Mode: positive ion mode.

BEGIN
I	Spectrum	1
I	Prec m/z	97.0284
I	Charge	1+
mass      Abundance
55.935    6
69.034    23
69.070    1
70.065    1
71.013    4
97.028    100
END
Composition C5H5O2+; not identified further. Confidence 1.00.
Peak formulas, by exact mass: m/z 69.034 C4H5O+ (loss of CO) | m/z 71.013 C3H3O2+ (loss of C2H2) | m/z 97.028 C5H5O2+ precursor
Ranked candidates for C5H4O2 [M+H]+: Furfural, O=Cc1ccco1, p=0.15 | 2-methyl-3-oxocyclopropene-1-carbaldehyde, Cc1c(C=O)c1=O, p=0.04 | not listed, p=0.81

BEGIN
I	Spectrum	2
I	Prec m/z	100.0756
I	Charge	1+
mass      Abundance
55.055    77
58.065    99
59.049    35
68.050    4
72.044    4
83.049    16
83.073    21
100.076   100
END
Composition C5H10NO+; not identified further. Confidence 1.00.
Peak formulas, by exact mass: m/z 55.055 C4H7+ (loss of CH3NO) | m/z 58.065 C3H8N+ (loss of C2H2O) | m/z 59.049 C3H7O+ (loss of C2H3N) | m/z 83.049 C5H7O+ (loss of NH3) | m/z 100.076 C5H10NO+ precursor

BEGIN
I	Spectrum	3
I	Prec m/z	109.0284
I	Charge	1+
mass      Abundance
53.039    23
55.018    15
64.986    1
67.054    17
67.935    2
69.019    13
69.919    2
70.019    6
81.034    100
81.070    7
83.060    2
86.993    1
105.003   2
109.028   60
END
Composition C6H5O2+; not identified further. Confidence 1.00.
Peak formulas, by exact mass: m/z 53.039 C4H5+ (loss of C2O2) | m/z 55.018 C3H3O+ (loss of C3H2O) | m/z 81.034 C5H5O+ (loss of CO) | m/z 109.028 C6H5O2+ precursor
Ranked candidates: 1,4-benzoquinone, O=C1C=CC(=O)C=C1 as [M+H]+, p=0.27 | 5-Hydroxymethyl-2-furancarboxaldehyde, O=Cc1ccc(CO)o1 as [M+H-H2O]+, p=0.10 | 1,2-Benzoquinone, O=C1C=CC=CC1=O as [M+H]+, p=0.06 | not listed, p=0.57

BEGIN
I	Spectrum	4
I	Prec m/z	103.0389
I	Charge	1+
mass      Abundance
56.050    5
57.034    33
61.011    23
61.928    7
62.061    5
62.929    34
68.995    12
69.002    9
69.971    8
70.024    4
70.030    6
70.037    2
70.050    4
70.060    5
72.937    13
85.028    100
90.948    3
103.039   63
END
C4H7O3+; most likely C4H6O3 as [M+H]+. No structure assigned. Confidence 0.95.
Peak formulas, by exact mass: m/z 57.034 C3H5O+ (loss of CH2O2) | m/z 85.028 C4H5O2+ (loss of H2O) | m/z 103.039 C4H7O3+ precursor
Ranked candidates for C4H6O3 [M+H]+: 4-hydroxy-4-methyloxetan-2-one, CC1(O)CC(=O)O1, p=0.24 | Acetic anhydride, CC(=O)OC(C)=O, p=0.11 | Succinic acid semialdehyde, O=CCCC(=O)O, p=0.04 | not listed, p=0.61

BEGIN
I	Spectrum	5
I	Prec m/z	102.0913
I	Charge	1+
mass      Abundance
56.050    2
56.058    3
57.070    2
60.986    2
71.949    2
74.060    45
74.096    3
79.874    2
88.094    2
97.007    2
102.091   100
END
Composition C5H12NO+; not identified further. Likely class: Carboxylic acids and derivatives. Confidence 1.00.
Peak formulas, by exact mass: m/z 56.050 C3H6N+ (loss of C2H6O) | m/z 57.070 C4H9+ (loss of CH3NO) | m/z 74.060 C3H8NO+ (loss of C2H4) | m/z 74.096 C4H12N+ (loss of CO) | m/z 102.091 C5H12NO+ precursor

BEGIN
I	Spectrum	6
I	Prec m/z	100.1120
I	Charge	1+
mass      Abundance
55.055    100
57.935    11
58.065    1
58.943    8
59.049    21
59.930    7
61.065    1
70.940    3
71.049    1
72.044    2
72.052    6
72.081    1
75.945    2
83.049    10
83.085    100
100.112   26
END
Composition C6H14N+; not identified further. Likely class: Organonitrogen compounds. Confidence 1.00.
Peak formulas, by exact mass: m/z 55.055 C4H7+ (loss of C2H7N) | m/z 83.085 C6H11+ (loss of NH3) | m/z 100.112 C6H14N+ precursor

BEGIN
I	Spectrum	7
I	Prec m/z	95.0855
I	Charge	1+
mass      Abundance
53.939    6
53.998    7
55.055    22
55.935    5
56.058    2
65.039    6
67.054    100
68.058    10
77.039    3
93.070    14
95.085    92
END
Composition C7H11+; not identified further. Confidence 1.00.
Peak formulas, by exact mass: m/z 55.055 C4H7+ (loss of C3H4) | m/z 65.039 C5H5+ (loss of C2H6) | m/z 67.054 C5H7+ (loss of C2H4) | m/z 95.085 C7H11+ precursor
Ranked candidates for C7H12O [M+H-H2O]+: 2E,4Z-Heptadien-1-ol, CCC=CC=CCO, p=0.13 | not listed, p=0.87

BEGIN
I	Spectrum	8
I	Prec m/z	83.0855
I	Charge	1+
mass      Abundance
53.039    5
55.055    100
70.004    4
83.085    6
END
Composition C6H11+; not identified further. Confidence 0.98.
Peak formulas, by exact mass: m/z 53.039 C4H5+ (loss of C2H6) | m/z 55.055 C4H7+ (loss of C2H4) | m/z 83.085 C6H11+ precursor

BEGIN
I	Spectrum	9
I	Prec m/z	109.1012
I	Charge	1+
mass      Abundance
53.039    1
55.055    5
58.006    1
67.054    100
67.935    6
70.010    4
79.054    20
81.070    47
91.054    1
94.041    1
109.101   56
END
Composition C8H13+; not identified further. Confidence 1.00.
Peak formulas, by exact mass: m/z 55.055 C4H7+ (loss of C4H6) | m/z 67.054 C5H7+ (loss of C3H6) | m/z 79.054 C6H7+ (loss of C2H6) | m/z 81.070 C6H9+ (loss of C2H4) | m/z 109.101 C8H13+ precursor

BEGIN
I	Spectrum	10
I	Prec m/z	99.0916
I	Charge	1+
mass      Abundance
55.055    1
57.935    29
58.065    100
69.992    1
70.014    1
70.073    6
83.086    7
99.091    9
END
Composition C5H11N2+; not identified further. Confidence 0.98.
Peak formulas, by exact mass: m/z 58.065 C3H8N+ (loss of C2H3N) | m/z 99.091 C5H11N2+ precursor

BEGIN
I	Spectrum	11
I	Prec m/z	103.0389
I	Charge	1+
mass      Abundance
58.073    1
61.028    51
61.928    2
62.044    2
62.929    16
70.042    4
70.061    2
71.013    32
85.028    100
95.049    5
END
C4H7O3+; most likely C4H6O3 as [M+H]+. No structure assigned. Confidence 0.99.
Peak formulas, by exact mass: m/z 61.028 C2H5O2+ (loss of C2H2O) | m/z 71.013 C3H3O2+ (loss of CH4O) | m/z 85.028 C4H5O2+ (loss of H2O)
Ranked candidates for C4H6O3 [M+H]+: Acetoacetic acid, CC(=O)CC(=O)O, p=0.10 | Methyl 3-oxopropanoate, COC(=O)CC=O, p=0.09 | 4-methoxyoxetan-2-one, COC1CC(=O)O1, p=0.06 | Methyl pyruvate, COC(=O)C(C)=O, p=0.06 | 3-methoxyprop-2-enoic acid, COC=CC(=O)O, p=0.04 | not listed, p=0.65

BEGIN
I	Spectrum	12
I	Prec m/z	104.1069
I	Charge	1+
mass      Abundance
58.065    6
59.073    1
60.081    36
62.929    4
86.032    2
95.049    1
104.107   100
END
Choline, C[N+](C)(C)CCO; C5H14NO, [M]+. No standard was run. Likely class: Organonitrogen compounds. Confidence 0.92.
Peak formulas, by exact mass: m/z 58.065 C3H8N+ dimethyliminium | m/z 60.081 C3H10N+ protonated trimethylamine | m/z 104.107 C5H14NO+ precursor
Ranked candidates for C5H14NO [M]+: Choline, C[N+](C)(C)CCO, p=0.92 | not listed, p=0.08

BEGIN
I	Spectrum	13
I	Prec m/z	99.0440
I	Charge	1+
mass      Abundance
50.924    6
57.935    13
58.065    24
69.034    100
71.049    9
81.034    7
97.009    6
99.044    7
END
Composition C5H7O2+; not identified further. Confidence 0.91.
Peak formulas, by exact mass: m/z 69.034 C4H5O+ (loss of CH2O) | m/z 71.049 C4H7O+ (loss of CO) | m/z 81.034 C5H5O+ (loss of H2O) | m/z 99.044 C5H7O2+ precursor

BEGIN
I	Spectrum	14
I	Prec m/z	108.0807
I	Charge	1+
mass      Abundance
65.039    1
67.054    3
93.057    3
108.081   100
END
Composition C7H10N+; not identified further. Likely class: Pyridines and derivatives. Confidence 1.00.
Peak formulas, by exact mass: m/z 65.039 C5H5+ (loss of C2H5N) | m/z 67.054 C5H7+ (loss of C2H3N) | m/z 93.057 C6H7N+• | m/z 108.081 C7H10N+ precursor

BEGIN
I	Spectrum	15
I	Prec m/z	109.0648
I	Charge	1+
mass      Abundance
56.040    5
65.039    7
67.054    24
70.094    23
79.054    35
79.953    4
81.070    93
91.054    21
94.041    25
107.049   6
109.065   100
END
C7H9O+; most likely C7H8O as [M+H]+. No structure assigned. Confidence 0.95.
Peak formulas, by exact mass: m/z 65.039 C5H5+ (loss of C2H4O) | m/z 67.054 C5H7+ (loss of C2H2O) | m/z 79.054 C6H7+ (loss of CH2O) | m/z 81.070 C6H9+ (loss of CO) | m/z 91.054 C7H7+ (loss of H2O) | m/z 94.041 C6H6O+• | m/z 109.065 C7H9O+ precursor

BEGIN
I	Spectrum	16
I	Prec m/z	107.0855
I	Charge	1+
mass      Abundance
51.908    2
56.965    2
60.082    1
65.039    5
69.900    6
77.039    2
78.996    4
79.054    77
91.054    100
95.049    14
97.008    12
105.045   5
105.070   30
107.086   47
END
Composition C8H11+; not identified further. Confidence 1.00.
Peak formulas, by exact mass: m/z 65.039 C5H5+ (loss of C3H6) | m/z 79.054 C6H7+ (loss of C2H4) | m/z 91.054 C7H7+ (loss of CH4) | m/z 107.086 C8H11+ precursor
Ranked candidates for C8H12O [M+H-H2O]+: 2,5-dimethylcyclohexa-2,4-dien-1-ol, CC1=CC=C(C)C(O)C1, p=0.07 | 1,5-dimethylcyclohexa-2,4-dien-1-ol, CC1=CC=CC(C)(O)C1, p=0.06 | 1,4-dimethylcyclohexa-2,4-dien-1-ol, CC1=CCC(C)(O)C=C1, p=0.05 | not listed, p=0.82

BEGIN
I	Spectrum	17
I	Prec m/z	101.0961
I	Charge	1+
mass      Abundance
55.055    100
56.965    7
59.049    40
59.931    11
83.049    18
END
C6H13O+; most likely C6H12O as [M+H]+. No structure assigned. Confidence 0.97.
Peak formulas, by exact mass: m/z 55.055 C4H7+ (loss of C2H6O) | m/z 59.049 C3H7O+ (loss of C3H6)
Ranked candidates for C6H12O [M+H]+: 3-Hexen-1-ol, CCC=CCCO, p=0.27 | 1-hexen-3-ol, C=CC(O)CCC, p=0.07 | Methyl isobutyl ketone, CC(=O)CC(C)C, p=0.06 | 3-Methyl-1-penten-3-ol, C=CC(C)(O)CC, p=0.05 | not listed, p=0.55

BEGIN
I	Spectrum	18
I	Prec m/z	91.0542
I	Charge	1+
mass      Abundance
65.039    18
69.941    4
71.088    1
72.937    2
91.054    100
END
Composition C7H7+; not identified further. Confidence 0.97.
Peak formulas, by exact mass: m/z 65.039 C5H5+ (loss of C2H2) | m/z 91.054 C7H7+ precursor

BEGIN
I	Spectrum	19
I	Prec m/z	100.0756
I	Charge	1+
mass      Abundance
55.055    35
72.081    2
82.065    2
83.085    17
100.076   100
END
Composition C5H10NO+; not identified further. Confidence 1.00.
Peak formulas, by exact mass: m/z 55.055 C4H7+ (loss of CH3NO) | m/z 72.081 C4H10N+ (loss of CO) | m/z 82.065 C5H8N+ (loss of H2O) | m/z 100.076 C5H10NO+ precursor

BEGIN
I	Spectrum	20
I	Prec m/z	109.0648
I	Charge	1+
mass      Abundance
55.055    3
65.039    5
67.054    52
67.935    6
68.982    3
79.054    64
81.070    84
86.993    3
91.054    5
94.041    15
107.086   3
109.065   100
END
C7H9O+; most likely C7H8O as [M+H]+. No structure assigned. Confidence 0.97.
Peak formulas, by exact mass: m/z 55.055 C4H7+ (loss of C3H2O) | m/z 65.039 C5H5+ (loss of C2H4O) | m/z 67.054 C5H7+ (loss of C2H2O) | m/z 79.054 C6H7+ (loss of CH2O) | m/z 81.070 C6H9+ (loss of CO) | m/z 91.054 C7H7+ (loss of H2O) | m/z 94.041 C6H6O+• | m/z 109.065 C7H9O+ precursor

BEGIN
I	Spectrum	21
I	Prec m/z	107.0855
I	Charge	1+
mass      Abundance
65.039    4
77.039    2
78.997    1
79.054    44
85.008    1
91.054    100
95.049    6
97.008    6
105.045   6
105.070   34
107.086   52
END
Composition C8H11+; not identified further. Confidence 1.00.
Peak formulas, by exact mass: m/z 65.039 C5H5+ (loss of C3H6) | m/z 79.054 C6H7+ (loss of C2H4) | m/z 91.054 C7H7+ (loss of CH4) | m/z 107.086 C8H11+ precursor
Ranked candidates for C8H12O [M+H-H2O]+: 2,5-dimethylcyclohexa-2,4-dien-1-ol, CC1=CC=C(C)C(O)C1, p=0.07 | 1,5-dimethylcyclohexa-2,4-dien-1-ol, CC1=CC=CC(C)(O)C1, p=0.06 | 1,4-dimethylcyclohexa-2,4-dien-1-ol, CC1=CCC(C)(O)C=C1, p=0.05 | not listed, p=0.82

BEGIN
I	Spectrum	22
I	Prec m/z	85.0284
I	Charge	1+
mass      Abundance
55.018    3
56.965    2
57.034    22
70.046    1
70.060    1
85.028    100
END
Composition C4H5O2+; not identified further. Confidence 0.99.
Peak formulas, by exact mass: m/z 55.018 C3H3O+ (loss of CH2O) | m/z 57.034 C3H5O+ (loss of CO) | m/z 85.028 C4H5O2+ precursor

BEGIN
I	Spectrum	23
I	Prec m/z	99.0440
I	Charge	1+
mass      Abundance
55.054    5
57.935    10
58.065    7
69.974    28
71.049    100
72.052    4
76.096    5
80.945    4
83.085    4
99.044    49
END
Composition C5H7O2+; not identified further. Confidence 1.00.
Peak formulas, by exact mass: m/z 55.054 C4H7+ (loss of CO2) | m/z 71.049 C4H7O+ (loss of CO) | m/z 99.044 C5H7O2+ precursor
Ranked candidates for C5H8O3 [M+H-H2O]+: Levulinic acid, CC(=O)CCC(=O)O, p=0.11 | not listed, p=0.89

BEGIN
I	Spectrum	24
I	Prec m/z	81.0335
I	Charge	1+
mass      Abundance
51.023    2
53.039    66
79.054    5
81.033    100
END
Composition C5H5O+; not identified further. Confidence 1.00.
Peak formulas, by exact mass: m/z 53.039 C4H5+ (loss of CO) | m/z 81.033 C5H5O+ precursor

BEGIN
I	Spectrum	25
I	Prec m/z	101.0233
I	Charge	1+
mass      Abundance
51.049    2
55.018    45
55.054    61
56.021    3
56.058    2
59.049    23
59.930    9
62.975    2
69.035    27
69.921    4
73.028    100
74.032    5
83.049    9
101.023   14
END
Composition C4H5O3+; not identified further. Confidence 0.99.
Peak formulas, by exact mass: m/z 55.018 C3H3O+ (loss of CH2O2) | m/z 73.028 C3H5O2+ (loss of CO) | m/z 101.023 C4H5O3+ precursor
Ranked candidates: Succinic acid, O=C(O)CCC(=O)O as [M+H-H2O]+, p=0.30 | Succinic anhydride, O=C1CCC(=O)O1 as [M+H]+, p=0.09 | not listed, p=0.61

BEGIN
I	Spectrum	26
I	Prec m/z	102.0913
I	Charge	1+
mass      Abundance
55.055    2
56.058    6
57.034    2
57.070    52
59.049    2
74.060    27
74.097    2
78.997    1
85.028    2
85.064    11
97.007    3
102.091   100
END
Composition C5H12NO+; not identified further. Likely class: Fatty Acyls. Confidence 1.00.
Peak formulas, by exact mass: m/z 57.034 C3H5O+ (loss of C2H7N) | m/z 57.070 C4H9+ (loss of CH3NO) | m/z 74.060 C3H8NO+ (loss of C2H4) | m/z 85.064 C5H9O+ (loss of NH3) | m/z 102.091 C5H12NO+ precursor

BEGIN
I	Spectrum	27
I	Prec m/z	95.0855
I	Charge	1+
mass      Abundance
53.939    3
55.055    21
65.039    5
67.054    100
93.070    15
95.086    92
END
Composition C7H11+; not identified further. Confidence 1.00.
Peak formulas, by exact mass: m/z 55.055 C4H7+ (loss of C3H4) | m/z 65.039 C5H5+ (loss of C2H6) | m/z 67.054 C5H7+ (loss of C2H4) | m/z 95.086 C7H11+ precursor

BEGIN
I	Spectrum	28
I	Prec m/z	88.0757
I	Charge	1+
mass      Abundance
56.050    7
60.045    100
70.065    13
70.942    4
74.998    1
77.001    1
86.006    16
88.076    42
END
C4H10NO+; most likely C4H9NO as [M+H]+. No structure assigned. Confidence 0.96.
Peak formulas, by exact mass: m/z 56.050 C3H6N+ (loss of CH4O) | m/z 60.045 C2H6NO+ (loss of C2H4) | m/z 70.065 C4H8N+ (loss of H2O) | m/z 88.076 C4H10NO+ precursor
Ranked candidates for C4H9NO [M+H]+: N-ethylacetamide, CCNC(C)=O, p=0.49 | not listed, p=0.51

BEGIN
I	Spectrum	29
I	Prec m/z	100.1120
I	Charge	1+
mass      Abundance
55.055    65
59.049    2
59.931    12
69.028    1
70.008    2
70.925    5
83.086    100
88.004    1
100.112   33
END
Composition C6H14N+; not identified further. Confidence 1.00.
Peak formulas, by exact mass: m/z 55.055 C4H7+ (loss of C2H7N) | m/z 83.086 C6H11+ (loss of NH3) | m/z 100.112 C6H14N+ precursor
